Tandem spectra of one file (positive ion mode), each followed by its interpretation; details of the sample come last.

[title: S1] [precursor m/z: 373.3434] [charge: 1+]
    (373.343,100) C21H45N2O3+ (precursor)
    (338.304,10) C21H40NO2+ (loss of H2O + NH3)
    (355.331,10) C21H43N2O2+ (loss of H2O)
    (355.305,9)
    (320.293,6) C21H38NO+ (loss of 2 H2O + NH3)
    (296.296,5) C19H38NO+ (loss of C2H7NO2)
    (83.085,5) C6H11+
    (337.319,5) C21H41N2O+ (loss of 2 H2O)
    (233.191,3)
    (67.053,3) C5H7+
    (291.108,2)
    (278.286,2)
    (314.304,2) C19H40NO2+ (loss of C2H5NO)
    (88.038,2) C3H6NO2+
    (331.227,2)
    (191.143,1) C13H19O+ (loss of C8H26N2O2)
    (303.269,1)
    (69.069,1) C5H9+
    (353.064,1)
    (337.229,1)
    (95.086,1) C7H11+
    (332.227,1)
Interpretation: C21H45N2O3+; most likely C21H44N2O3 as [M+H]+. No structure assigned. Estimated probability 0.91. Eluted at 5.5 min.

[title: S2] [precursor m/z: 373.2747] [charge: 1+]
    (145.101,100) C11H13+
    (239.179,79) C18H23+ (loss of C6H14O3)
    (81.069,63) C6H9+
    (213.163,63) C16H21+ (loss of C8H16O3)
    (159.116,61) C12H15+
    (171.117,57) C13H15+
    (67.053,55) C5H7+
    (105.069,53) C8H9+
    (133.101,42) C10H13+
    (55.054,38) C4H7+
    (199.148,35) C15H19+ (loss of C9H18O3)
    (107.085,35) C8H11+
    (109.100,34) C8H13+
    (185.133,34) C14H17+ (loss of C10H20O3)
    (93.069,33) C7H9+
    (157.101,30) C12H13+
    (173.133,30) C13H17+
    (95.085,29) C7H11+
    (254.201,29) C19H26+•
    (135.117,25) C10H15+
    (143.084,25) C11H11+
    (119.084,22)
Interpretation: Composition C24H37O3+; not identified further. Likely class: Steroids and steroid derivatives. Estimated probability 0.95. Eluted at 5.7 min.

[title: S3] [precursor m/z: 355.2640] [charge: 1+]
    (355.262,100) C24H35O2+ (precursor)
    (133.100,21) C10H13+
    (147.117,19) C11H15+
    (95.086,19) C7H11+
    (159.115,15) C12H15+ (loss of C12H20O2)
    (247.166,14)
    (199.148,14) C15H19+ (loss of C9H16O2)
    (255.116,14)
    (337.250,13) C24H33O+ (loss of H2O)
    (205.118,13)
    (121.098,12)
    (135.116,11) C10H15+
    (245.153,11) C16H21O2+ (loss of C8H14)
    (213.164,10) C16H21+ (loss of C8H14O2)
    (254.201,10) C19H26+•
    (211.150,9)
    (81.070,8) C6H9+
    (272.877,7)
    (254.868,7)
    (227.178,7) C17H23+ (loss of C7H12O2)
    (179.996,7)
    (109.066,7)
Interpretation: Composition C24H35O2+; not identified further. Estimated probability 0.96. Eluted at 5.7 min.

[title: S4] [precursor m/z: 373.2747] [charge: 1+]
    (355.262,100) C24H35O2+ (loss of H2O)
    (245.154,18) C16H21O2+ (loss of C8H16O)
    (213.164,13) C16H21+ (loss of C8H16O3)
    (159.116,12) C12H15+
    (81.068,12)
    (209.132,11)
    (207.139,9)
    (57.032,9) C3H5O+
    (157.103,8)
    (227.143,8) C16H19O+ (loss of C8H18O2)
    (85.065,7) C5H9O+
    (319.242,7) C24H31+ (loss of 3 H2O)
    (253.198,6)
    (343.111,6)
    (215.182,6)
    (296.292,5)
    (85.028,5) C4H5O2+
    (277.191,5)
    (296.898,5)
    (201.165,5)
    (337.248,5)
    (185.133,4) C14H17+ (loss of C10H20O3)
Interpretation: Composition C24H37O3+; not identified further. Likely class: Steroids and steroid derivatives. Estimated probability 0.99. Eluted at 5.8 min.

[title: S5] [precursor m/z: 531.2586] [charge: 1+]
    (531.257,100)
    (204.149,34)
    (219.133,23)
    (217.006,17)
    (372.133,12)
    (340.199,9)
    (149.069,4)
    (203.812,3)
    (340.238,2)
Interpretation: Not annotated. Eluted at 5.8 min.

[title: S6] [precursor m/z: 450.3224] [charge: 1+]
    (76.039,100) C2H6NO2+
    (201.163,49) C15H21+
    (107.084,40) C8H11+
    (131.085,33) C10H11+
    (119.085,30) C9H11+
    (173.131,27) C13H17+
    (85.065,25) C5H9O+
    (95.084,22) C7H11+
    (147.117,22) C11H15+
    (109.100,22) C8H13+
    (158.080,20) C7H12NO3+
    (149.132,20) C11H17+
    (254.201,20) C19H26+•
    (237.162,18) C18H21+
    (339.266,18) C24H35O+ (loss of C2H9NO4)
    (99.081,17) C6H11O+
    (161.132,17) C12H17+
    (93.069,17) C7H9+
    (203.178,15) C15H23+
    (159.117,15) C12H15+
    (229.195,15) C17H25+
    (157.101,15) C12H13+
Interpretation: [M+H]+ of C26H43NO5: Glycoursodeoxycholic acid, CC(CCC(=O)NCC(=O)O)C1CCC2C3C(O)CC4CC(O)CCC4(C)C3CCC12C, or an isomer much like it. Likely class: Steroids and steroid derivatives. Estimated probability 0.97. Eluted at 5.8 min.
Chance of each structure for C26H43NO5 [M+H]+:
Glycoursodeoxycholic acid, CC(CCC(=O)NCC(=O)O)C1CCC2C3C(O)CC4CC(O)CCC4(C)C3CCC12C: 48%
glycodeoxycholic acid, CC(CCC(=O)NCC(=O)O)C1CCC2C3CCC4CC(O)CCC4(C)C3CC(O)C12C: 9%
Glycohyodeoxycholic acid, CC(CCC(=O)NCC(=O)O)C1CCC2C3CC(O)C4CC(O)CCC4(C)C3CCC12C: 4%
other: 39%

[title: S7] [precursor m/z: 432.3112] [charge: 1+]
    (414.300,100) C26H40NO3+ (loss of H2O)
    (332.224,10)
    (391.128,10)
    (137.093,10)
    (76.038,9)
    (391.177,7)
    (339.266,7) C24H35O+ (loss of C2H7NO3)
    (177.128,6)
    (386.821,5)
    (318.206,4) C19H28NO3+ (loss of C7H14O)
    (222.158,4)
    (244.116,4)
    (386.135,3)
    (414.681,3)
    (385.897,3)
    (396.333,2)
    (240.158,2)
    (333.066,2)
    (292.194,2)
Interpretation: Composition C26H42NO4+; not identified further. Estimated probability 0.99. Eluted at 5.8 min.

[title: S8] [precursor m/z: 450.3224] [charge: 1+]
    (414.300,100) C26H40NO3+ (loss of 2 H2O)
    (309.121,73)
    (419.119,27)
    (339.270,22)
    (76.038,21) C2H6NO2+
    (161.132,12) C12H17+
    (43.053,8) C3H7+
    (69.070,7) C5H9+
    (238.142,7) C13H20NO3+
    (415.304,6)
    (321.260,6)
    (278.174,6) C16H24NO3+ (loss of C10H20O2)
    (133.099,5)
    (243.170,5)
    (201.162,4) C15H21+
    (135.116,4) C10H15+
    (163.149,4)
    (309.355,4)
    (318.205,4)
    (175.147,4)
    (240.156,3)
    (225.166,3)
Interpretation: [M+H]+ of C26H43NO5: Glycoursodeoxycholic acid, CC(CCC(=O)NCC(=O)O)C1CCC2C3C(O)CC4CC(O)CCC4(C)C3CCC12C, or an isomer much like it. Likely class: Steroids and steroid derivatives. Estimated probability 0.93. Eluted at 5.8 min.
Chance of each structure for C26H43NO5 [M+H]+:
glycodeoxycholic acid, CC(CCC(=O)NCC(=O)O)C1CCC2C3CCC4CC(O)CCC4(C)C3CC(O)C12C: 20%
Glycoursodeoxycholic acid, CC(CCC(=O)NCC(=O)O)C1CCC2C3C(O)CC4CC(O)CCC4(C)C3CCC12C: 4%
Glycohyodeoxycholic acid, CC(CCC(=O)NCC(=O)O)C1CCC2C3CC(O)C4CC(O)CCC4(C)C3CCC12C: 4%
other: 72%

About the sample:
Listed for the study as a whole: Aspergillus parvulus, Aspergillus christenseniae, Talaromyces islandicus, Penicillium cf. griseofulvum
Acquired on: 6545 Q-TOF LC/MS
Dataset: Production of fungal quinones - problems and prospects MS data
